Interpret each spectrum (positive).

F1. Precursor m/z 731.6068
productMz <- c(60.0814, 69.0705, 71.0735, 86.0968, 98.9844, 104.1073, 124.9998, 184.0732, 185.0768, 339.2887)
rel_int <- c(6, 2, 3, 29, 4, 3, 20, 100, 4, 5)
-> Lipid: SM 36:1;O2 (C41H83N2O6P, [M+H]+). Elutes at 167 s.
Assigned peaks: 184.0732 C5H15NO4P+; 124.9998 C2H6O4P+; 86.0968 C5H12N+; 60.0814 C3H10N+

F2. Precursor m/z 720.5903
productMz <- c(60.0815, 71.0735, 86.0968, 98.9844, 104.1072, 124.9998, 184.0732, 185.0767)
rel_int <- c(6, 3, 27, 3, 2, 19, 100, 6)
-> ether phosphatidylcholine; PC O-32:0; C40H82NO7P; [M+H]+. Elutes at 189 s.
Assigned peaks: 184.0732 C5H15NO4P+; 124.9998 C2H6O4P+; 86.0968 C5H12N+; 60.0815 C3H10N+

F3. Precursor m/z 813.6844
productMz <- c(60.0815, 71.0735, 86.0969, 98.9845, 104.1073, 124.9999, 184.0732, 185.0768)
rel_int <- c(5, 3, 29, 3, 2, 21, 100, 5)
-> SM 42:2;O2, C47H93N2O6P, [M+H]+; sphingomyelin by its class-specific fragments. Elutes at 181 s.
Assigned peaks: 184.0732 C5H15NO4P+; 124.9999 C2H6O4P+; 86.0969 C5H12N+; 60.0815 C3H10N+

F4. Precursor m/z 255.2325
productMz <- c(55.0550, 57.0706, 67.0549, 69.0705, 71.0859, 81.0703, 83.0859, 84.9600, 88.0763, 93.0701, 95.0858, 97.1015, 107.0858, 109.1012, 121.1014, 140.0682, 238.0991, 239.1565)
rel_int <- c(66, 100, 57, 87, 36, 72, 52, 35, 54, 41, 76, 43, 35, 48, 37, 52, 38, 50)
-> The ion is C16H31O2+. Elutes at 148 s.
Assigned peaks: 121.1014 C9H13+ loss of C7H18O2; 109.1012 C8H13+ loss of C8H18O2; 107.0858 C8H11+ loss of C8H20O2; 97.1015 C7H13+ loss of C9H18O2; 95.0858 C7H11+ loss of C9H20O2; 93.0701 C7H9+ loss of C9H22O2; 83.0859 C6H11+ loss of C10H20O2; 81.0703 C6H9+ loss of C10H22O2; 71.0859 C5H11+ loss of C11H20O2; 69.0705 C5H9+ loss of C11H22O2; 67.0549 C5H7+ loss of C11H24O2; 57.0706 C4H9+ loss of C12H22O2; 55.0550 C4H7+

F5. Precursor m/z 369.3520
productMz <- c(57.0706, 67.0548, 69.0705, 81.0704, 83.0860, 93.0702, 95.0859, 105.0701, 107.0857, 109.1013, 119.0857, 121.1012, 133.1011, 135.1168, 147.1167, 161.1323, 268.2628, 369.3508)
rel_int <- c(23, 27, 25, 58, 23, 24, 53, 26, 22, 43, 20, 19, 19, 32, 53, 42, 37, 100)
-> The ion is C27H45+. Likely class: Steroids and steroid derivatives. Elutes at 168 s.
Assigned peaks: 369.3508 C27H45+ (precursor); 161.1323 C12H17+; 147.1167 C11H15+; 135.1168 C10H15+; 133.1011 C10H13+; 121.1012 C9H13+; 119.0857 C9H11+; 109.1013 C8H13+; 107.0857 C8H11+; 105.0701 C8H9+; 95.0859 C7H11+; 93.0702 C7H9+; 83.0860 C6H11+; 81.0704 C6H9+; 69.0705 C5H9+; 67.0548 C5H7+; 57.0706 C4H9+

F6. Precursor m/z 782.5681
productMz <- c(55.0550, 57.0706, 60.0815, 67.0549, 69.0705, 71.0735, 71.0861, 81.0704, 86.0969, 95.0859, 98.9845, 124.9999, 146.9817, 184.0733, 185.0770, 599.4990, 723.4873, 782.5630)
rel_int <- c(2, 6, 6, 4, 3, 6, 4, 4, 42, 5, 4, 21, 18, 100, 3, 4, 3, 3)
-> The ion is C42H82NNaO8P+. Likely class: Glycerophospholipids. Elutes at 179 s.
Assigned peaks: 782.5630 C42H82NNaO8P+ (precursor); 146.9817 C2H5NaO4P+; 95.0859 C7H11+; 86.0969 C5H12N+; 81.0704 C6H9+; 67.0549 C5H7+; 60.0815 C3H10N+; 57.0706 C4H9+

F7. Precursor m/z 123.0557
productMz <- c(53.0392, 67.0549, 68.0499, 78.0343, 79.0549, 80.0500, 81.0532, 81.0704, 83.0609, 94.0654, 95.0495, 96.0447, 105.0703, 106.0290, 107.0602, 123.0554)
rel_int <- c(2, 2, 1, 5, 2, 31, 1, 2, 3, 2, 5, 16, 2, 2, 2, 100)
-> C6H6N2O, [M+H]+: Nicotinamide or an isomer (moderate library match). NC(=O)c1cccnc1 The spectrum does not separate it from Isonicotinamide (NC(=O)c1ccncc1). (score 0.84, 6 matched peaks). Elutes at 163 s.
Assigned peaks: 123.0554 C6H7N2O+ (precursor); 106.0290 C6H4NO+ loss of NH3; 96.0447 C5H6NO+ loss of HCN; 80.0500 C5H6N+ loss of HNCO; 78.0343 C5H4N+ loss of CH3NO; 68.0499 C4H6N+ loss of C2HNO; 53.0392 C4H5+ loss of C2H2N2O

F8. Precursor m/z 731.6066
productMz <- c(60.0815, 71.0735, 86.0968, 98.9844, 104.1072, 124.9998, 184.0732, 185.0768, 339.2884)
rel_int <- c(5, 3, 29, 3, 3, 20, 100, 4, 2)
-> Lipid: SM 36:1;O2 (C41H83N2O6P, [M+H]+). Elutes at 189 s.
Assigned peaks: 184.0732 C5H15NO4P+; 124.9998 C2H6O4P+; 86.0968 C5H12N+; 60.0815 C3H10N+

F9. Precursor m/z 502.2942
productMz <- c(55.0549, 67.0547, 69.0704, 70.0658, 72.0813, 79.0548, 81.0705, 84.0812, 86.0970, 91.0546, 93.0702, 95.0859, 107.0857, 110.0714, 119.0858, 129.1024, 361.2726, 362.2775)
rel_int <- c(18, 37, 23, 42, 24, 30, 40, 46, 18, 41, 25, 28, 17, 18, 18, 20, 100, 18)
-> [M+H]+ of LPE 20:4, C25H44NO7P (rule-based lipid annotation). Elutes at 155 s.
Assigned peaks: 119.0858 C9H11+; 107.0857 C8H11+; 95.0859 C7H11+; 93.0702 C7H9+; 91.0546 C7H7+; 84.0812 C5H10N+; 81.0705 C6H9+; 79.0548 C6H7+; 72.0813 C4H10N+; 70.0658 C4H8N+; 69.0704 C5H9+; 67.0547 C5H7+; 55.0549 C4H7+

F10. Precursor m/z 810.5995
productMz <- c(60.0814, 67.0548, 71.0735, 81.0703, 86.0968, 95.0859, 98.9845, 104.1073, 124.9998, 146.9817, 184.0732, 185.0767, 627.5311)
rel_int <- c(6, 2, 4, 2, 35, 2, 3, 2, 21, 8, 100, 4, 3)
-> C46H85NO8P+; most likely C46H84NO8P as [M+H]+. No structure assigned. Elutes at 177 s.
Assigned peaks: 184.0732 C5H15NO4P+; 124.9998 C2H6O4P+; 86.0968 C5H12N+; 60.0814 C3H10N+

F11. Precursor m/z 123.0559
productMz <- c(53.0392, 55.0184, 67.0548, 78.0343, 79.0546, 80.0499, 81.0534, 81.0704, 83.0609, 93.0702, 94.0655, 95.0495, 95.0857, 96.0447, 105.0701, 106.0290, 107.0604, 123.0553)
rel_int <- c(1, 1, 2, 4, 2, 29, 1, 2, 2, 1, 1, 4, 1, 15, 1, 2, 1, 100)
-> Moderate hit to Nicotinamide, NC(=O)c1cccnc1; C6H6N2O as [M+H]+. The formula is firmer than the structure. Could also be Isonicotinamide (NC(=O)c1ccncc1). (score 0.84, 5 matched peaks). Elutes at 141 s.
Assigned peaks: 123.0553 C6H7N2O+ (precursor); 106.0290 C6H4NO+ loss of NH3; 96.0447 C5H6NO+ loss of HCN; 80.0499 C5H6N+ loss of HNCO; 78.0343 C5H4N+ loss of CH3NO; 53.0392 C4H5+ loss of C2H2N2O

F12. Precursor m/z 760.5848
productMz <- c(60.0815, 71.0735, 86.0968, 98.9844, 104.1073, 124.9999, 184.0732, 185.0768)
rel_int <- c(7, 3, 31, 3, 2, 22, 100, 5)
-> Level 3: PC 34:1 | C42H82NO8P | [M+H]+. Elutes at 181 s.
Assigned peaks: 184.0732 C5H15NO4P+; 124.9999 C2H6O4P+; 86.0968 C5H12N+; 60.0815 C3H10N+

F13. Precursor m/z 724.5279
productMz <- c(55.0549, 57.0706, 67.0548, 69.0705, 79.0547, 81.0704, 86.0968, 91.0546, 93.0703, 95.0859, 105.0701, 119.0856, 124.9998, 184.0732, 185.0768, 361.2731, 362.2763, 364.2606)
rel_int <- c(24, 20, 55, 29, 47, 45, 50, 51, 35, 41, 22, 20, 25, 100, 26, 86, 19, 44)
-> The ion is C41H75NO7P+. Elutes at 179 s.
Assigned peaks: 364.2606 C22H36O4+•; 184.0732 C5H15NO4P+; 124.9998 C2H6O4P+; 119.0856 C9H11+; 105.0701 C8H9+; 95.0859 C7H11+; 93.0703 C7H9+; 91.0546 C7H7+; 86.0968 C5H12N+; 81.0704 C6H9+; 79.0547 C6H7+; 69.0705 C5H9+; 67.0548 C5H7+; 57.0706 C4H9+; 55.0549 C4H7+

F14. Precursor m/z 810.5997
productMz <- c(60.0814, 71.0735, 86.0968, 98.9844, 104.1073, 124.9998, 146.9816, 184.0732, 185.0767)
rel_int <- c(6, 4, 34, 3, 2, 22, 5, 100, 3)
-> C46H85NO8P+; most likely C46H84NO8P as [M+H]+. No structure assigned. Likely class: Glycerophospholipids. Elutes at 188 s.
Assigned peaks: 184.0732 C5H15NO4P+; 124.9998 C2H6O4P+; 86.0968 C5H12N+; 60.0814 C3H10N+

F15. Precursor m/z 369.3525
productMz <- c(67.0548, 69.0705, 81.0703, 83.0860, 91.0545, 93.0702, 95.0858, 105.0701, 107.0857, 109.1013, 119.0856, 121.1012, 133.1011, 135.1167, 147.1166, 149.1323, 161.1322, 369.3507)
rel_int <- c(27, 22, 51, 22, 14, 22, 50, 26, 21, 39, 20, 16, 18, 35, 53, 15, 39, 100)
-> The ion is C27H45+. Elutes at 147 s.
Assigned peaks: 369.3507 C27H45+ (precursor); 161.1322 C12H17+; 149.1323 C11H17+; 147.1166 C11H15+; 135.1167 C10H15+; 133.1011 C10H13+; 121.1012 C9H13+; 119.0856 C9H11+; 109.1013 C8H13+; 107.0857 C8H11+; 105.0701 C8H9+; 95.0858 C7H11+; 93.0702 C7H9+; 91.0545 C7H7+; 83.0860 C6H11+; 81.0703 C6H9+; 69.0705 C5H9+; 67.0548 C5H7+

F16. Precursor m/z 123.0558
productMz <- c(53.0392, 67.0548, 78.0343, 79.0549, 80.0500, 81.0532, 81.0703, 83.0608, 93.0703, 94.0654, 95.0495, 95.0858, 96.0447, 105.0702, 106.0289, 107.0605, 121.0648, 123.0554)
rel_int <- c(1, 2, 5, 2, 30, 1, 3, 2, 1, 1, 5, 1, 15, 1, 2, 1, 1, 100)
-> Level 3: C6H6N2O | [M+H]+ | Nicotinamide or isomer | NC(=O)c1cccnc1 Could also be Isonicotinamide (NC(=O)c1ccncc1). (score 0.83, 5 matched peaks). Elutes at 152 s.
Assigned peaks: 123.0554 C6H7N2O+ (precursor); 106.0289 C6H4NO+ loss of NH3; 96.0447 C5H6NO+ loss of HCN; 80.0500 C5H6N+ loss of HNCO; 78.0343 C5H4N+ loss of CH3NO; 53.0392 C4H5+ loss of C2H2N2O

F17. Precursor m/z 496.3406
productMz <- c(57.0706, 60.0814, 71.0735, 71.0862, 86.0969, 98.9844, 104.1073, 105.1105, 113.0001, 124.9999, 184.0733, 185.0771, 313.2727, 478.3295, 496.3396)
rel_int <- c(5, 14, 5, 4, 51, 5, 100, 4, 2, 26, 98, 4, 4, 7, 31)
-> [M+H]+ of LPC 16:0, C24H50NO7P (rule-based lipid annotation). The spectrum gives chain length, not branching or attachment site. Elutes at 181 s.
Assigned peaks: 496.3396 C24H51NO7P+ (precursor); 478.3295 C24H49NO6P+ loss of H2O; 184.0733 C5H15NO4P+; 124.9999 C2H6O4P+; 104.1073 C5H14NO+; 98.9844 H4O4P+; 86.0969 C5H12N+; 71.0862 C5H11+; 60.0814 C3H10N+; 57.0706 C4H9+

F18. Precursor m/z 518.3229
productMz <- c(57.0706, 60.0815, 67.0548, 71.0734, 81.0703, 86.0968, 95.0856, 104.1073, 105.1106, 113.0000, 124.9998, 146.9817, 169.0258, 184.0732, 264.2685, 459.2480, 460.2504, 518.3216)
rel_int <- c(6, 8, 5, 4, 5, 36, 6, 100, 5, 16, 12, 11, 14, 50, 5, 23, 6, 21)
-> C24H50NO7P, [M+Na]+: LPC 16:0 or an isomer (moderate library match). Elutes at 170 s.
Assigned peaks: 518.3216 C24H50NNaO7P+ (precursor); 459.2480 C21H41NaO7P+ loss of C3H9N; 146.9817 C2H5NaO4P+; 104.1073 C5H14NO+; 95.0856 C7H11+; 86.0968 C5H12N+; 81.0703 C6H9+; 67.0548 C5H7+; 60.0815 C3H10N+; 57.0706 C4H9+

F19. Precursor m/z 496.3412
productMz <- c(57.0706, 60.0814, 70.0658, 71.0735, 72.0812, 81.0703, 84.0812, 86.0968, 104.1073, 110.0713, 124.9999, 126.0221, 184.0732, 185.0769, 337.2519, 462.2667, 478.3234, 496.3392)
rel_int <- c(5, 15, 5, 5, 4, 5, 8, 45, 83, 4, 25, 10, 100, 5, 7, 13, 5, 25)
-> [M+H]+ of LPC 16:0, C24H50NO7P (rule-based lipid annotation). Elutes at 159 s.
Assigned peaks: 496.3392 C24H51NO7P+ (precursor); 337.2519 C17H38O4P+ loss of C7H13NO3; 184.0732 C5H15NO4P+; 124.9999 C2H6O4P+; 104.1073 C5H14NO+; 86.0968 C5H12N+; 84.0812 C5H10N+; 81.0703 C6H9+; 70.0658 C4H8N+; 60.0814 C3H10N+; 57.0706 C4H9+

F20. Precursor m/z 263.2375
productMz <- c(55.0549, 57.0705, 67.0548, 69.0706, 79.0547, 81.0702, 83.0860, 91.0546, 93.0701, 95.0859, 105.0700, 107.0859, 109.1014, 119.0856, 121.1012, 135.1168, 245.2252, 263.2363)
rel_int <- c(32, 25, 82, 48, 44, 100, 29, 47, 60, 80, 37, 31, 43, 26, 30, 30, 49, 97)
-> The ion is C18H31O+. Elutes at 146 s.
Assigned peaks: 263.2363 C18H31O+ (precursor); 135.1168 C10H15+ loss of C8H16O; 121.1012 C9H13+ loss of C9H18O; 119.0856 C9H11+ loss of C9H20O; 109.1014 C8H13+ loss of C10H18O; 107.0859 C8H11+ loss of C10H20O; 105.0700 C8H9+ loss of C10H22O; 95.0859 C7H11+ loss of C11H20O; 93.0701 C7H9+ loss of C11H22O; 91.0546 C7H7+ loss of C11H24O; 83.0860 C6H11+ loss of C12H20O; 81.0702 C6H9+ loss of C12H22O; 79.0547 C6H7+ loss of C12H24O; 69.0706 C5H9+ loss of C13H22O; 67.0548 C5H7+ loss of C13H24O; 57.0705 C4H9+; 55.0549 C4H7+

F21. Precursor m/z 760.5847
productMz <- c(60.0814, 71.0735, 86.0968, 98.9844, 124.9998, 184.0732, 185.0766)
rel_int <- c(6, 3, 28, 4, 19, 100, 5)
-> Level 3: PC 34:1 | C42H82NO8P | [M+H]+. Elutes at 170 s.
Assigned peaks: 184.0732 C5H15NO4P+; 124.9998 C2H6O4P+; 86.0968 C5H12N+; 60.0814 C3H10N+

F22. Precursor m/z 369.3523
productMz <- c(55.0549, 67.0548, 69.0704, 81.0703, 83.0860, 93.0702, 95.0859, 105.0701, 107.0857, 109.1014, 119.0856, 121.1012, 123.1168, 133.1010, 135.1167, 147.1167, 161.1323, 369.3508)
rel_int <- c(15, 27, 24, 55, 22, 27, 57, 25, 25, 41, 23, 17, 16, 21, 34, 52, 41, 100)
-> The ion is C27H45+. Elutes at 157 s.
Assigned peaks: 369.3508 C27H45+ (precursor); 161.1323 C12H17+; 147.1167 C11H15+; 135.1167 C10H15+; 133.1010 C10H13+; 123.1168 C9H15+; 121.1012 C9H13+; 119.0856 C9H11+; 109.1014 C8H13+; 107.0857 C8H11+; 105.0701 C8H9+; 95.0859 C7H11+; 93.0702 C7H9+; 83.0860 C6H11+; 81.0703 C6H9+; 69.0704 C5H9+; 67.0548 C5H7+; 55.0549 C4H7+

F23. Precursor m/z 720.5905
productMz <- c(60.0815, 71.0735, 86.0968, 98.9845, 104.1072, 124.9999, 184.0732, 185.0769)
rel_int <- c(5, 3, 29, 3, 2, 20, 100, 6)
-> Lipid: PC O-32:0 (C40H82NO7P, [M+H]+). Only the total of carbons and double bonds is known. Elutes at 178 s.
Assigned peaks: 184.0732 C5H15NO4P+; 124.9999 C2H6O4P+; 86.0968 C5H12N+; 60.0815 C3H10N+

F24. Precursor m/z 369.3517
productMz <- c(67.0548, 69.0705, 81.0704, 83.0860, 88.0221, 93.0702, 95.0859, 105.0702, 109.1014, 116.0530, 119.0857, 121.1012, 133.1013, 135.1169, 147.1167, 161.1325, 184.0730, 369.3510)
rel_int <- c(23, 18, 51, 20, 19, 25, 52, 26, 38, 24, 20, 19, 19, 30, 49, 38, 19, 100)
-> Formula only (level 4): ion C27H45+; adduct uncertain. Elutes at 179 s.
Assigned peaks: 369.3510 C27H45+ (precursor); 161.1325 C12H17+; 147.1167 C11H15+; 135.1169 C10H15+; 133.1013 C10H13+; 121.1012 C9H13+; 119.0857 C9H11+; 109.1014 C8H13+; 105.0702 C8H9+; 95.0859 C7H11+; 93.0702 C7H9+; 83.0860 C6H11+; 81.0704 C6H9+; 69.0705 C5H9+; 67.0548 C5H7+

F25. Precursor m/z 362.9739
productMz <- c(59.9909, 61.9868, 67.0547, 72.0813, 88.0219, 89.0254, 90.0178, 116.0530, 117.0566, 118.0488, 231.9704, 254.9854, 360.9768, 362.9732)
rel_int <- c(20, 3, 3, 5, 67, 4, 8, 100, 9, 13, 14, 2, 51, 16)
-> Unassigned. Elutes at 179 s.

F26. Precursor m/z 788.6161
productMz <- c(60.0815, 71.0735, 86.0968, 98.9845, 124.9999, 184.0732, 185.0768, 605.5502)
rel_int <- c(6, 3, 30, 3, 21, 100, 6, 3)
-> PC 36:1, C44H86NO8P, [M+H]+; phosphatidylcholine by its class-specific fragments. Elutes at 178 s.
Assigned peaks: 184.0732 C5H15NO4P+; 124.9999 C2H6O4P+; 86.0968 C5H12N+; 60.0815 C3H10N+

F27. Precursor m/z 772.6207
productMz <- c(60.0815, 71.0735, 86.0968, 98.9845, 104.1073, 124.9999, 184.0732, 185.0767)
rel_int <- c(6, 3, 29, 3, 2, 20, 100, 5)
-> ether phosphatidylcholine; PC O-36:2; C44H86NO7P; [M+H]+. Elutes at 185 s.
Assigned peaks: 184.0732 C5H15NO4P+; 124.9999 C2H6O4P+; 86.0968 C5H12N+; 60.0815 C3H10N+

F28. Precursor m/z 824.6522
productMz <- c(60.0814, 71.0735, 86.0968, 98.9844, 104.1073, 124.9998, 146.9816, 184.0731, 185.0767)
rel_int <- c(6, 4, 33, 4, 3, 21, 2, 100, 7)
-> C48H91NO7P+; most likely C48H90NO7P as [M+H]+. No structure assigned. Elutes at 184 s.
Assigned peaks: 184.0731 C5H15NO4P+; 124.9998 C2H6O4P+; 86.0968 C5H12N+; 60.0814 C3H10N+

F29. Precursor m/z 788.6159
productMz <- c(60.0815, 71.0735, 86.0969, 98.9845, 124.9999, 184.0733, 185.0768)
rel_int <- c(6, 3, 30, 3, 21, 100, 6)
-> PC 36:1, C44H86NO8P, [M+H]+; phosphatidylcholine by its class-specific fragments. Elutes at 189 s.
Assigned peaks: 184.0733 C5H15NO4P+; 124.9999 C2H6O4P+; 86.0969 C5H12N+; 60.0815 C3H10N+

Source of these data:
Acquired on: Q Exactive Plus
Run type: blank
Method: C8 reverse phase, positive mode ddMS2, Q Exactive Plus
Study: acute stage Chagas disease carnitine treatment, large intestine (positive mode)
